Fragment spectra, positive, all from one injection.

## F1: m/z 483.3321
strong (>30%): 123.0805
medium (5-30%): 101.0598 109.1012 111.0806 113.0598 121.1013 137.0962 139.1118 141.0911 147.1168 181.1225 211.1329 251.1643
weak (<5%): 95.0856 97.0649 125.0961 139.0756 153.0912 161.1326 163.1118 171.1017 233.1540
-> Ion formula probably C27H47O7+. Retention 10.0 min.
Fragment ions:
- 95.0856 = C7H11+
- 97.0649 = C6H9O+
- 101.0598 = C5H9O2+
- 109.1012 = C8H13+
- 111.0806 = C7H11O+
- 113.0598 = C6H9O2+
- 125.0961 = C8H13O+
- 139.0756 = C8H11O2+
- 139.1118 = C9H15O+
- 141.0911 = C8H13O2+
- 147.1168 = C11H15+
- 161.1326 = C12H17+
- 181.1225 = C11H17O2+
- 211.1329 = C12H19O3+
- 251.1643 = C15H23O3+

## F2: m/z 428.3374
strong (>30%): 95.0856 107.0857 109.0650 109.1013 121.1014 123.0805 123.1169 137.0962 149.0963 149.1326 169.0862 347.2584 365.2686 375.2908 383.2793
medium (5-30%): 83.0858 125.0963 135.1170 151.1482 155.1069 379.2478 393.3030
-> The ion is C24H46NO5+. Retention 10.0 min.
Fragment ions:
- 83.0858 = C6H11+
- 95.0856 = C7H11+
- 107.0857 = C8H11+
- 109.0650 = C7H9O+
- 109.1013 = C8H13+
- 123.1169 = C9H15+
- 125.0963 = C8H13O+
- 135.1170 = C10H15+
- 149.0963 = C10H13O+
- 149.1326 = C11H17+
- 151.1482 = C11H19+
- 155.1069 = C9H15O2+
- 169.0862 = C9H13O3+
- 347.2584 = C22H35O3+
- 365.2686 = C22H37O4+
- 375.2908 = C24H39O3+
- 383.2793 = C22H39O5+

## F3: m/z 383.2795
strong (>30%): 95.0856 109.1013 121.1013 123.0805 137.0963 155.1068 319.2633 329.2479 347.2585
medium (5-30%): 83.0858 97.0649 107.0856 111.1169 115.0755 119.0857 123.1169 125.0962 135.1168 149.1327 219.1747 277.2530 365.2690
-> The ion is C22H39O5+. Co-elutes with F2, which gives this ion as a fragment: possibly formed in the source. Retention 10.0 min.
Fragment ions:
- 83.0858 = C6H11+
- 95.0856 = C7H11+
- 97.0649 = C6H9O+
- 107.0856 = C8H11+
- 109.1013 = C8H13+
- 111.1169 = C8H15+
- 115.0755 = C6H11O2+
- 119.0857 = C9H11+
- 123.1169 = C9H15+
- 125.0962 = C8H13O+
- 135.1168 = C10H15+
- 149.1327 = C11H17+
- 155.1068 = C9H15O2+
- 219.1747 = C15H23O+
- 277.2530 = C19H33O+
- 319.2633 = C21H35O2+
- 329.2479 = C22H33O2+
- 347.2585 = C22H35O3+
- 365.2690 = C22H37O4+

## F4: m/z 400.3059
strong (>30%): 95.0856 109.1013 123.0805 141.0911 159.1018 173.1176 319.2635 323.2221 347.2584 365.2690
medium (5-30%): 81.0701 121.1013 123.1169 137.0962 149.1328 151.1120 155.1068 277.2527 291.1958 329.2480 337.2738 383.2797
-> Likely formula C22H38O5 ([M+NH4]+, ion C22H42NO5+). Retention 10.0 min.
Fragment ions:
- 81.0701 = C6H9+
- 95.0856 = C7H11+
- 109.1013 = C8H13+
- 123.1169 = C9H15+
- 141.0911 = C8H13O2+
- 149.1328 = C11H17+
- 151.1120 = C10H15O+
- 155.1068 = C9H15O2+
- 159.1018 = C8H15O3+
- 173.1176 = C9H17O3+
- 277.2527 = C19H33O+
- 319.2635 = C21H35O2+
- 323.2221 = C19H31O4+
- 329.2480 = C22H33O2+
- 337.2738 = C21H37O3+
- 347.2584 = C22H35O3+
- 365.2690 = C22H37O4+
- 383.2797 = C22H39O5+

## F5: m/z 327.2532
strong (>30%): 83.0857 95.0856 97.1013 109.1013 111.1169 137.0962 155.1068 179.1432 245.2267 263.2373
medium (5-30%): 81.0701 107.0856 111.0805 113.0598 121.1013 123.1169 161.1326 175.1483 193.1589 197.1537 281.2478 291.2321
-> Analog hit: FA 18:2 | [M+H]+ | delta +46.0055 | +CH2O2. Formula C19H34O4, [M+H]+. The scaffold is a hypothesis. Retention 10.0 min.
Fragment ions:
- 81.0701 = C6H9+
- 83.0857 = C6H11+
- 95.0856 = C7H11+
- 97.1013 = C7H13+
- 107.0856 = C8H11+
- 109.1013 = C8H13+
- 111.0805 = C7H11O+
- 111.1169 = C8H15+
- 123.1169 = C9H15+
- 155.1068 = C9H15O2+
- 161.1326 = C12H17+
- 175.1483 = C13H19+
- 179.1432 = C12H19O+
- 193.1589 = C13H21O+
- 197.1537 = C12H21O2+
- 245.2267 = C18H29+
- 263.2373 = C18H31O+
- 281.2478 = C18H33O2+
- 291.2321 = C19H31O2+

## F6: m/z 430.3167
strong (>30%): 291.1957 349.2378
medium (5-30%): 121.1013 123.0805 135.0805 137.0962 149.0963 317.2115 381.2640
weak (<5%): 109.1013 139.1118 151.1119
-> Likely formula C23H40O6 ([M+NH4]+, ion C23H44NO6+). Retention 10.0 min.
Fragment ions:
- 135.0805 = C9H11O+
- 149.0963 = C10H13O+
- 151.1119 = C10H15O+
- 317.2115 = C20H29O3+
- 349.2378 = C21H33O4+
- 381.2640 = C22H37O5+

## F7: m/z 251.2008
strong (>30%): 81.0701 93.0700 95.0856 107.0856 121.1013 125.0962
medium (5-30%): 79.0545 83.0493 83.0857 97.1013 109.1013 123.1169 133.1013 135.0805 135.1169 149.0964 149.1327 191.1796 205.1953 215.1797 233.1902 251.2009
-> The ion is C16H27O2+. Retention 10.0 min.
Fragment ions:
- 79.0545 = C6H7+
- 81.0701 = C6H9+
- 83.0493 = C5H7O+
- 83.0857 = C6H11+
- 93.0700 = C7H9+
- 95.0856 = C7H11+
- 97.1013 = C7H13+
- 107.0856 = C8H11+
- 109.1013 = C8H13+
- 123.1169 = C9H15+
- 125.0962 = C8H13O+
- 135.0805 = C9H11O+
- 135.1169 = C10H15+
- 149.0964 = C10H13O+
- 149.1327 = C11H17+
- 191.1796 = C14H23+
- 205.1953 = C15H25+
- 215.1797 = C16H23+
- 233.1902 = C16H25O+
- 251.2009 = precursor

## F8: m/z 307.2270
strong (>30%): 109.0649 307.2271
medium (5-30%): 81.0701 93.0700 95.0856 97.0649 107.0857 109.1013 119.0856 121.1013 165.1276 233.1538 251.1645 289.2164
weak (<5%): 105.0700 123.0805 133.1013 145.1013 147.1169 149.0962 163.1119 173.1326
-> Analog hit: FA 18:3 | [M+H]+ | delta +27.9949 | +CO. Likely C19H30O3, observed as [M+H]+. The link is tentative. Retention 10.1 min.
Fragment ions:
- 81.0701 = C6H9+
- 93.0700 = C7H9+
- 95.0856 = C7H11+
- 97.0649 = C6H9O+
- 105.0700 = C8H9+
- 107.0857 = C8H11+
- 109.0649 = C7H9O+
- 109.1013 = C8H13+
- 119.0856 = C9H11+
- 145.1013 = C11H13+
- 147.1169 = C11H15+
- 149.0962 = C10H13O+
- 163.1119 = C11H15O+
- 165.1276 = C11H17O+
- 173.1326 = C13H17+
- 251.1645 = C15H23O3+
- 289.2164 = C19H29O2+
- 307.2271 = precursor

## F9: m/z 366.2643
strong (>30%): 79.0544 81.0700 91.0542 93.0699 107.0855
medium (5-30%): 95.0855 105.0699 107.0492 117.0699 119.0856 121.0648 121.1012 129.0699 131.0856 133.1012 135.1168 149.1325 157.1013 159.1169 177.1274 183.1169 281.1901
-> The ion is C21H36NO4+. Retention 10.1 min.
Fragment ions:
- 79.0544 = C6H7+
- 81.0700 = C6H9+
- 91.0542 = C7H7+
- 93.0699 = C7H9+
- 95.0855 = C7H11+
- 105.0699 = C8H9+
- 107.0492 = C7H7O+
- 107.0855 = C8H11+
- 117.0699 = C9H9+
- 119.0856 = C9H11+
- 121.0648 = C8H9O+
- 129.0699 = C10H9+
- 131.0856 = C10H11+
- 135.1168 = C10H15+
- 149.1325 = C11H17+
- 157.1013 = C12H13+
- 159.1169 = C12H15+
- 177.1274 = C12H17O+
- 183.1169 = C14H15+
- 281.1901 = C20H25O+

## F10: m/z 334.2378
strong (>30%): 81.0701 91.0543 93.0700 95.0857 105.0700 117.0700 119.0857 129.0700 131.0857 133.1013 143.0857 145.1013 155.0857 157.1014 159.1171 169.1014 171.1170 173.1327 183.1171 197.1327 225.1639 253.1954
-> Likely formula C20H28O3 ([M+NH4]+, ion C20H32NO3+). Retention 10.1 min.
Fragment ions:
- 81.0701 = C6H9+
- 91.0543 = C7H7+
- 93.0700 = C7H9+
- 95.0857 = C7H11+
- 105.0700 = C8H9+
- 117.0700 = C9H9+
- 119.0857 = C9H11+
- 129.0700 = C10H9+
- 131.0857 = C10H11+
- 143.0857 = C11H11+
- 145.1013 = C11H13+
- 155.0857 = C12H11+
- 157.1014 = C12H13+
- 159.1171 = C12H15+
- 169.1014 = C13H13+
- 171.1170 = C13H15+
- 173.1327 = C13H17+
- 183.1171 = C14H15+
- 225.1639 = C17H21+
- 253.1954 = C19H25+

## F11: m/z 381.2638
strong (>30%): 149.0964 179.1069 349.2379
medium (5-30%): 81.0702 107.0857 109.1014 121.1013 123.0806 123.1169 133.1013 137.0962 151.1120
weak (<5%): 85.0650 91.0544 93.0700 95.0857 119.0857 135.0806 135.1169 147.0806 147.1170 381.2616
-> The ion is C22H37O5+. Retention 10.1 min.
Fragment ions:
- 81.0702 = C6H9+
- 95.0857 = C7H11+
- 107.0857 = C8H11+
- 109.1014 = C8H13+
- 119.0857 = C9H11+
- 123.1169 = C9H15+
- 147.1170 = C11H15+
- 149.0964 = C10H13O+
- 151.1120 = C10H15O+
- 179.1069 = C11H15O2+
- 349.2379 = C21H33O4+
- 381.2616 = precursor

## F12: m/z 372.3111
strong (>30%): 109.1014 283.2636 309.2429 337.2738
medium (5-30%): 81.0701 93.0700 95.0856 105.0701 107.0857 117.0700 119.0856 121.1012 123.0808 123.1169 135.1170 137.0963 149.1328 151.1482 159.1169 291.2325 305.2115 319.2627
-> The ion is C21H42NO4+. Retention 10.1 min.
Fragment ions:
- 81.0701 = C6H9+
- 93.0700 = C7H9+
- 95.0856 = C7H11+
- 105.0701 = C8H9+
- 107.0857 = C8H11+
- 109.1014 = C8H13+
- 117.0700 = C9H9+
- 119.0856 = C9H11+
- 123.1169 = C9H15+
- 135.1170 = C10H15+
- 149.1328 = C11H17+
- 151.1482 = C11H19+
- 159.1169 = C12H15+
- 283.2636 = C18H35O2+
- 291.2325 = C19H31O2+
- 309.2429 = C19H33O3+
- 319.2627 = C21H35O2+
- 337.2738 = C21H37O3+

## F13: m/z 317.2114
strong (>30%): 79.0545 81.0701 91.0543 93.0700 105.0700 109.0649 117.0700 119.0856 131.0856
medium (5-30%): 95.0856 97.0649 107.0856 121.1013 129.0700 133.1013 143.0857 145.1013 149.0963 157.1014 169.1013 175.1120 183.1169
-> The ion is C20H29O3+. Retention 10.1 min.
Fragment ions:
- 79.0545 = C6H7+
- 81.0701 = C6H9+
- 91.0543 = C7H7+
- 93.0700 = C7H9+
- 95.0856 = C7H11+
- 97.0649 = C6H9O+
- 105.0700 = C8H9+
- 107.0856 = C8H11+
- 109.0649 = C7H9O+
- 117.0700 = C9H9+
- 119.0856 = C9H11+
- 129.0700 = C10H9+
- 131.0856 = C10H11+
- 143.0857 = C11H11+
- 145.1013 = C11H13+
- 149.0963 = C10H13O+
- 157.1014 = C12H13+
- 169.1013 = C13H13+
- 175.1120 = C12H15O+
- 183.1169 = C14H15+

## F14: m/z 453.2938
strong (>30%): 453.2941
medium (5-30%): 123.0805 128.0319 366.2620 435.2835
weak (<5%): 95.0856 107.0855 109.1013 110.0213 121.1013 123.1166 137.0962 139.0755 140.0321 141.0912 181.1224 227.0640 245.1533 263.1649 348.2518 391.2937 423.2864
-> Likely formula C22H42N2O6 ([M+Na]+, ion C22H42N2NaO6+). Likely class: Carboxylic acids and derivatives. Retention 10.1 min.
Chance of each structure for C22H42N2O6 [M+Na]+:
- N-3-hydroxy-13-methyl-hexadecanoyl glycyl-serine, CC(C)CCCCCCCCCCCC(O)CC(=O)NCC(=O)NC(CO)C(=O)O: 44%
- CCCCCCCCCCCCCCC(O)CC(=O)NCC(=O)NC(CO)C(=O)O (in silico): 5%
- other: 51%
Fragment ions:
- 95.0856 = C7H11+
- 107.0855 = C8H11+
- 109.1013 = C8H13+
- 110.0213 = C3H5NNaO2+
- 128.0319 = C3H7NNaO3+
- 140.0321 = C4H7NNaO3+
- 141.0912 = C8H13O2+
- 181.1224 = C11H17O2+
- 227.0640 = C7H12N2NaO5+
- 348.2518 = C19H35NNaO3+
- 366.2620 = C19H37NNaO4+
- 391.2937 = C21H40N2NaO3+
- 435.2835 = C22H40N2NaO5+
- 453.2941 = precursor

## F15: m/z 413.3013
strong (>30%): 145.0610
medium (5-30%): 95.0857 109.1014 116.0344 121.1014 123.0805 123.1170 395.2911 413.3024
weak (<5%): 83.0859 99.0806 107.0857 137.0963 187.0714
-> The ion is C22H41N2O5+. Another ion of the same compound would help confirm this. Retention 10.1 min.
Fragment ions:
- 95.0857 = C7H11+
- 107.0857 = C8H11+
- 109.1014 = C8H13+
- 116.0344 = C4H6NO3+
- 123.1170 = C9H15+
- 145.0610 = C5H9N2O3+
- 187.0714 = C7H11N2O4+
- 395.2911 = C22H39N2O4+
- 413.3024 = precursor

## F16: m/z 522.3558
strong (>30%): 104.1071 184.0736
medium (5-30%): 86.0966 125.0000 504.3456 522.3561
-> [M+H]+ of LPC 18:1, C26H52NO7P (rule-based lipid annotation). Double-bond position and branching are not determined. Retention 10.2 min.
Fragment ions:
- 86.0966 = C5H12N+
- 104.1071 = C5H14NO+
- 125.0000 = C2H6O4P+
- 184.0736 = C5H15NO4P+
- 504.3456 = C26H51NO6P+
- 522.3561 = precursor

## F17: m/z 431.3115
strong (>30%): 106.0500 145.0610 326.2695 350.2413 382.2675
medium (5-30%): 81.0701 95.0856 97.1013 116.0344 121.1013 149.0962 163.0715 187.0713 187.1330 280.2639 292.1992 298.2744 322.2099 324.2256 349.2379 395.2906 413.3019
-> Likely formula C22H42N2O6 ([M+H]+, ion C22H43N2O6+). Retention 10.2 min.
Fragment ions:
- 81.0701 = C6H9+
- 95.0856 = C7H11+
- 97.1013 = C7H13+
- 106.0500 = C3H8NO3+
- 116.0344 = C4H6NO3+
- 145.0610 = C5H9N2O3+
- 149.0962 = C10H13O+
- 163.0715 = C5H11N2O4+
- 187.0713 = C7H11N2O4+
- 187.1330 = C10H19O3+
- 280.2639 = C18H34NO+
- 298.2744 = C18H36NO2+
- 326.2695 = C19H36NO3+
- 349.2379 = C21H33O4+
- 395.2906 = C22H39N2O4+
- 413.3019 = C22H41N2O5+

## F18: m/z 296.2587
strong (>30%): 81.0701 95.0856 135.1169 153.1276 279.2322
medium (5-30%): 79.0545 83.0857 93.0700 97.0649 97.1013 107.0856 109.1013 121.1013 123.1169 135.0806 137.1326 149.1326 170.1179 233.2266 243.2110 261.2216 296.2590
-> The ion is C18H34NO2+. Retention 10.2 min.
Fragment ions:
- 79.0545 = C6H7+
- 81.0701 = C6H9+
- 83.0857 = C6H11+
- 93.0700 = C7H9+
- 95.0856 = C7H11+
- 97.0649 = C6H9O+
- 97.1013 = C7H13+
- 107.0856 = C8H11+
- 109.1013 = C8H13+
- 123.1169 = C9H15+
- 135.0806 = C9H11O+
- 135.1169 = C10H15+
- 137.1326 = C10H17+
- 149.1326 = C11H17+
- 153.1276 = C10H17O+
- 170.1179 = C9H16NO2+
- 233.2266 = C17H29+
- 243.2110 = C18H27+
- 261.2216 = C18H29O+
- 279.2322 = C18H31O2+
- 296.2590 = precursor

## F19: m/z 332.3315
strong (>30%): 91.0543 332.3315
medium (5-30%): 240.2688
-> [M]+ of C23H42N: Benzyl-dimethyl-tetradecylammonium, CCCCCCCCCCCCCC[N+](C)(C)Cc1ccccc1, or an isomer much like it. Retention 10.2 min.
Chance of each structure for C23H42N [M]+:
- Benzyl-dimethyl-tetradecylammonium, CCCCCCCCCCCCCC[N+](C)(C)Cc1ccccc1: 97%
- other: 3%
Fragment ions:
- 91.0543 = C7H7+
- 240.2688 = C16H34N+
- 332.3315 = precursor

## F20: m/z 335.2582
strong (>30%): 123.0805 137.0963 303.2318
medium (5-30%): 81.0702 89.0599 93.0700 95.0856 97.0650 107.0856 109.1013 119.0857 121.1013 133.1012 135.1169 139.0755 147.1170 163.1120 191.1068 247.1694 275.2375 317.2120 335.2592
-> Precursor ion composition C21H35O3+; no structure assigned. Retention 10.2 min.
Fragment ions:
- 81.0702 = C6H9+
- 93.0700 = C7H9+
- 95.0856 = C7H11+
- 97.0650 = C6H9O+
- 107.0856 = C8H11+
- 109.1013 = C8H13+
- 119.0857 = C9H11+
- 135.1169 = C10H15+
- 139.0755 = C8H11O2+
- 147.1170 = C11H15+
- 163.1120 = C11H15O+
- 191.1068 = C12H15O2+
- 247.1694 = C16H23O2+
- 275.2375 = C19H31O+
- 303.2318 = C20H31O2+
- 335.2592 = precursor

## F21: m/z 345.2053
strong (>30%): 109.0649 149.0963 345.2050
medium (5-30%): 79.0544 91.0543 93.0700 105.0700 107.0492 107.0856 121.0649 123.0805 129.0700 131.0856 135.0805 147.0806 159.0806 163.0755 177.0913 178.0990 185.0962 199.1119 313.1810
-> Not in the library, but it fragments like Gestoden (C#CC1(O)C=CC2C3CC=C4CC(=O)CCC4C3CCC21CC) offset by +34.0055 = +H2O2. Ion C21H29O4+, neutral C21H28O4. The formula is firmer than the structure. Retention 10.2 min.
Fragment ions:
- 79.0544 = C6H7+
- 91.0543 = C7H7+
- 93.0700 = C7H9+
- 105.0700 = C8H9+
- 107.0492 = C7H7O+
- 107.0856 = C8H11+
- 109.0649 = C7H9O+
- 121.0649 = C8H9O+
- 129.0700 = C10H9+
- 131.0856 = C10H11+
- 135.0805 = C9H11O+
- 147.0806 = C10H11O+
- 149.0963 = C10H13O+
- 159.0806 = C11H11O+
- 163.0755 = C10H11O2+
- 177.0913 = C11H13O2+
- 345.2050 = precursor

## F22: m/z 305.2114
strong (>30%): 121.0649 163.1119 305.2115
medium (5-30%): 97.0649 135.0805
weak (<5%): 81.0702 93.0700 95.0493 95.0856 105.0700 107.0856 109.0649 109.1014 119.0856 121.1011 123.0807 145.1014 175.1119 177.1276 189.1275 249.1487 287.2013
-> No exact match. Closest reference: FA 18:3;O ([M+H-H2O]+ 277.2162), shifted by +27.9949 (+CO). That gives C19H29O3+. The formula is firmer than the structure. Retention 10.2 min.
Fragment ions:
- 81.0702 = C6H9+
- 93.0700 = C7H9+
- 95.0493 = C6H7O+
- 95.0856 = C7H11+
- 97.0649 = C6H9O+
- 105.0700 = C8H9+
- 107.0856 = C8H11+
- 109.0649 = C7H9O+
- 109.1014 = C8H13+
- 119.0856 = C9H11+
- 121.0649 = C8H9O+
- 135.0805 = C9H11O+
- 145.1014 = C11H13+
- 163.1119 = C11H15O+
- 175.1119 = C12H15O+
- 177.1276 = C12H17O+
- 189.1275 = C13H17O+
- 249.1487 = C15H21O3+
- 287.2013 = C19H27O2+
- 305.2115 = precursor

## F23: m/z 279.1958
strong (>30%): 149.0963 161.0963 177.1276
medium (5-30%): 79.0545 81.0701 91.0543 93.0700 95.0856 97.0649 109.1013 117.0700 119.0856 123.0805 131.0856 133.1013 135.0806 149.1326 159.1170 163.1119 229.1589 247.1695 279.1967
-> The ion is C17H27O3+. Retention 10.3 min.
Fragment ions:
- 79.0545 = C6H7+
- 81.0701 = C6H9+
- 91.0543 = C7H7+
- 93.0700 = C7H9+
- 95.0856 = C7H11+
- 97.0649 = C6H9O+
- 109.1013 = C8H13+
- 117.0700 = C9H9+
- 119.0856 = C9H11+
- 131.0856 = C10H11+
- 135.0806 = C9H11O+
- 149.0963 = C10H13O+
- 149.1326 = C11H17+
- 159.1170 = C12H15+
- 161.0963 = C11H13O+
- 163.1119 = C11H15O+
- 177.1276 = C12H17O+
- 229.1589 = C16H21O+
- 247.1695 = C16H23O2+
- 279.1967 = precursor

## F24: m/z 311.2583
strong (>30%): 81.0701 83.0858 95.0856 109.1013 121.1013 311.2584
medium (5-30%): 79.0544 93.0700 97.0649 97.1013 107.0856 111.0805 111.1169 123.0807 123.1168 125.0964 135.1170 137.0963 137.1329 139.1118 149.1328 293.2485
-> The ion is C19H35O3+. Retention 10.3 min.
Fragment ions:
- 79.0544 = C6H7+
- 81.0701 = C6H9+
- 83.0858 = C6H11+
- 93.0700 = C7H9+
- 95.0856 = C7H11+
- 97.0649 = C6H9O+
- 97.1013 = C7H13+
- 107.0856 = C8H11+
- 109.1013 = C8H13+
- 111.0805 = C7H11O+
- 111.1169 = C8H15+
- 123.1168 = C9H15+
- 125.0964 = C8H13O+
- 135.1170 = C10H15+
- 137.1329 = C10H17+
- 139.1118 = C9H15O+
- 149.1328 = C11H17+
- 293.2485 = C19H33O2+
- 311.2584 = precursor

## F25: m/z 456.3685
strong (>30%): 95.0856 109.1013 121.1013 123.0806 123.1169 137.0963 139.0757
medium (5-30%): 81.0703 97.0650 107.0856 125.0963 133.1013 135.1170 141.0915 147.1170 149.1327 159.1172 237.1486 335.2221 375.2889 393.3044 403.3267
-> Likely formula C26H46O5 ([M+NH4]+, ion C26H50NO5+). Retention 10.3 min.
Fragment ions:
- 81.0703 = C6H9+
- 95.0856 = C7H11+
- 97.0650 = C6H9O+
- 107.0856 = C8H11+
- 109.1013 = C8H13+
- 123.1169 = C9H15+
- 125.0963 = C8H13O+
- 135.1170 = C10H15+
- 139.0757 = C8H11O2+
- 141.0915 = C8H13O2+
- 147.1170 = C11H15+
- 149.1327 = C11H17+
- 159.1172 = C12H15+
- 237.1486 = C14H21O3+
- 375.2889 = C24H39O3+

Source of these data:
Species: Pseudo-nitzschia cuspidata
Acquired on: Q Exactive
Study design: Cultures of the diatom Pseudo-nitzschia cuspidata treated with jasmonic acid were analysed by LC-MS on a Q Exactive, alongside domoic acid and related standards, blanks and QC runs.
Treatment: jasmonic acid
Method: Q Exactive
Data set: 220420 PcuspJA EnvMetabOrbi
Tags: Ocean
Accession: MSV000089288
